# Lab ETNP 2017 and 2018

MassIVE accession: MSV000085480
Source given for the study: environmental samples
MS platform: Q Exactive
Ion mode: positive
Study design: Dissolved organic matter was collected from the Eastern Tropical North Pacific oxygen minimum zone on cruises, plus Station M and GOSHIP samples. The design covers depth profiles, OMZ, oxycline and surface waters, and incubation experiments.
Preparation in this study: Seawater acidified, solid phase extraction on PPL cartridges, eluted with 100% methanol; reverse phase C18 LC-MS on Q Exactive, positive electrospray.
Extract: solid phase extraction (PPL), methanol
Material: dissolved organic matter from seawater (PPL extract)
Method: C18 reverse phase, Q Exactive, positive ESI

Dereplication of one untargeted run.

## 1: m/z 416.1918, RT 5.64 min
(215.107 31.9) <C14H15O2+>|(257.118 42.9) <C16H17O3+>|(261.112 39.0)|(275.128 48.7) <C16H19O4+>|(289.107 42.2) <C16H17O5+>|(303.122 70.6) <C17H19O5+>|(317.138 46.6) <C18H21O5+ loss of CH9NO4>|(321.133 53.4) <C17H21O6+ loss of C2H9NO3>
(331.117 45.0) <C18H19O6+ loss of CH11NO3>|(331.154 31.9)|(335.149 69.0) <C18H23O6+ loss of CH7NO3>|(339.144 33.3) <C17H23O7+ loss of C2H7NO2>|(349.128 63.9) <C18H21O7+ loss of CH9NO2>|(353.160 41.6) <C18H25O7+ loss of CH5NO2>|(363.143 69.8) <C19H23O7+ loss of 2 H2O + NH3>|(363.181 46.8)
(367.139 49.2) <C18H23O8+ loss of CH7NO>|(381.154 100.0) <C19H25O8+ loss of H2O + NH3>
Result: Likely formula C19H26O9 ([M+NH4]+, ion C19H30NO9+). Estimated probability 0.96.

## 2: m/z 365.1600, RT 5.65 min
(145.101 37.2)|(171.117 43.3) <C13H15+>|(185.096 40.9) <C13H13O+>|(199.112 43.7) <C14H15O+>|(213.128 43.8) <C15H17O+>|(227.106 42.5) <C15H15O2+>|(241.122 50.5) <C16H17O2+>|(255.137 46.0) <C17H19O2+>
(259.133 44.4) <C16H19O3+>|(269.117 41.3) <C17H17O3+ loss of C2H8O4>|(273.148 36.9) <C17H21O3+ loss of C2H4O4>|(287.128 45.4) <C17H19O4+ loss of C2H6O3>|(301.143 63.9) <C18H21O4+ loss of CH2O2 + H2O>|(319.154 50.4) <C18H23O5+ loss of CH2O2>|(329.138 53.5) <C19H21O5+ loss of 2 H2O>|(333.140 39.6)
(347.150 71.1) <C19H23O6+ loss of H2O>|(365.160 100.0) <C19H25O7+ (precursor)>
Result: Composition C19H25O7+; not identified further. Estimated probability 1.00.

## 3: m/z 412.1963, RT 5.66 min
(229.122 17.3) <C15H17O2+>|(243.138 18.1) <C16H19O2+>|(271.132 23.4) <C17H19O3+>|(285.148 29.9) <C18H21O3+>|(299.127 31.3) <C18H19O4+>|(303.158 21.2) <C18H23O4+>|(313.143 38.9) <C19H21O4+ loss of CH9NO4>|(317.138 32.1) <C18H21O5+ loss of C2H9NO3>
(331.154 53.5) <C19H23O5+ loss of CH7NO3>|(341.138 19.5) <C20H21O5+ loss of H9NO3>|(345.133 26.0) <C19H21O6+ loss of CH9NO2>|(349.165 36.1) <C19H25O6+ loss of CH5NO2>|(359.149 51.7) <C20H23O6+ loss of 2 H2O + NH3>|(359.186 20.0)|(363.144 21.5) <C19H23O7+ loss of CH7NO>|(377.121 20.9)
(377.160 100.0) <C20H25O7+ loss of H2O + NH3>|(395.173 54.0)
Result: Likely formula C20H26O8 ([M+NH4]+, ion C20H30NO8+). Estimated probability 0.96.

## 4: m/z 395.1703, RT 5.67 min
(159.080 46.3) <C11H11O+>|(201.091 54.1) <C13H13O2+>|(211.112 50.8) <C15H15O+>|(215.107 53.7) <C14H15O2+>|(229.123 57.9) <C15H17O2+>|(243.138 46.4) <C16H19O2+>|(257.117 63.7) <C16H17O3+>|(271.133 65.7) <C17H19O3+>
(285.148 56.8) <C18H21O3+>|(299.127 73.9) <C18H19O4+ loss of C2H8O4>|(313.143 60.1) <C19H21O4+ loss of CH6O4>|(317.139 63.2) <C18H21O5+ loss of C2H6O3>|(331.154 78.9) <C19H23O5+ loss of CH2O2 + H2O>|(345.135 49.2)|(359.149 82.6) <C20H23O6+ loss of 2 H2O>|(363.152 47.9)
(377.160 100.0) <C20H25O7+ loss of H2O>|(395.170 90.7) <C20H27O8+ (precursor)>
Result: Composition C20H27O8+; not identified further. Estimated probability 1.00.

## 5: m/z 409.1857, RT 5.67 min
(93.070 64.0) <C7H9+>|(107.086 66.0) <C8H11+>|(109.065 78.1) <C7H9O+>|(135.081 72.5)|(145.101 65.3)|(159.081 68.6) <C11H11O+>|(173.096 65.1) <C12H13O+>|(211.112 82.1) <C15H15O+>
(225.128 68.8) <C16H17O+>|(227.107 66.2) <C15H15O2+>|(267.138 65.3) <C18H19O2+>|(285.112 64.8)|(285.148 68.9) <C18H21O3+>|(313.143 100.0) <C19H21O4+ loss of C2H8O4>|(327.159 64.6) <C20H23O4+ loss of CH6O4>|(331.118 71.0) <C18H19O6+ loss of C3H10O2>
(345.133 75.0) <C19H21O6+ loss of C2H8O2>|(391.171 75.6)
Result: Likely formula C21H28O8 ([M+H]+, ion C21H29O8+). Estimated probability 0.96.
Ranked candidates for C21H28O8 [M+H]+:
COC1=CCC2CC3OC(=O)CC4(O)C(C)(O)C5OCOC5C(C2(C)C1=O)C34C: 0.07
COC1=CC(=O)C2CC3OC(=O)CC4C(C)(O)C(OC)C(O)C(C2(C)C1=O)C34C: 0.06
COC1=C(C)C2(O)CC(=O)OC3CC4C(C)C(O)C(O)C(=O)C4(C)C(C1=O)C32C (in silico): 0.04
none of these: 0.83

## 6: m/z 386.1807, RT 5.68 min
(231.102 25.4)|(245.117 33.2) <C15H17O3+>|(259.133 25.3) <C16H19O3+>|(263.128 24.8) <C15H19O4+>|(273.112 42.9) <C16H17O4+>|(277.143 23.8) <C16H21O4+>|(287.128 31.0) <C17H19O4+ loss of CH9NO4>|(291.122 46.9) <C16H19O5+ loss of C2H9NO3>
(305.138 64.8) <C17H21O5+ loss of CH7NO3>|(309.132 24.6) <C16H21O6+ loss of C2H7NO2>|(319.117 35.7) <C17H19O6+ loss of CH9NO2>|(323.149 43.8) <C17H23O6+ loss of CH5NO2>|(333.133 59.6) <C18H21O6+ loss of 2 H2O + NH3>|(333.170 34.7)|(337.127 33.4) <C17H21O7+ loss of CH7NO>|(351.144 100.0) <C18H23O7+ loss of H2O + NH3>
(351.181 28.5)|(369.154 47.6) <C18H25O8+ loss of NH3>
Result: Likely formula C18H24O8 ([M+NH4]+, ion C18H28NO8+). Estimated probability 0.96.

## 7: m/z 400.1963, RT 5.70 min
(200.143 47.0) <C14H18N+>|(214.159 22.6) <C15H20N+>|(215.167 100.0) <C15H21N+•>|(259.132 19.8) <C16H19O3+>|(273.148 16.3) <C17H21O3+>|(287.127 28.2) <C17H19O4+>|(301.143 26.8) <C18H21O4+ loss of CH9NO4>|(305.101 16.7) <C16H17O6+ loss of C3H13NO2>
(305.138 27.2) <C17H21O5+ loss of C2H9NO3>|(319.153 37.1) <C18H23O5+ loss of CH7NO3>|(329.138 15.7) <C19H21O5+ loss of H9NO3>|(333.133 21.3) <C18H21O6+ loss of CH9NO2>|(337.127 18.7) <C17H21O7+ loss of C2H9NO>|(337.164 24.1) <C18H25O6+ loss of CH5NO2>|(347.148 37.5) <C19H23O6+ loss of 2 H2O + NH3>|(365.121 20.1)
(365.159 62.0) <C19H25O7+ loss of H2O + NH3>|(383.172 25.0)
Result: Composition C19H30NO8+; not identified further. Estimated probability 1.00.

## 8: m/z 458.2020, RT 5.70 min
(95.049 49.5) <C6H7O+>|(96.081 100.0)|(97.065 87.5) <C6H9O+>|(107.086 37.1) <C8H11+>|(109.065 40.2) <C7H9O+>|(114.091 69.3)|(184.097 57.7) <C9H14NO3+>|(285.112 36.6)
(299.128 38.5) <C18H19O4+>|(317.138 36.9) <C18H21O5+>|(345.134 67.7) <C19H21O6+>|(363.144 48.6) <C19H23O7+ loss of C2H9NO3>|(373.126 37.2)|(377.160 50.2) <C20H25O7+ loss of CH7NO3>|(391.137 44.4)|(405.150 43.2)
(423.165 74.2) <C21H27O9+ loss of H2O + NH3>|(440.264 72.7)
Result: Composition C21H32NO10+; not identified further. Estimated probability 1.00.
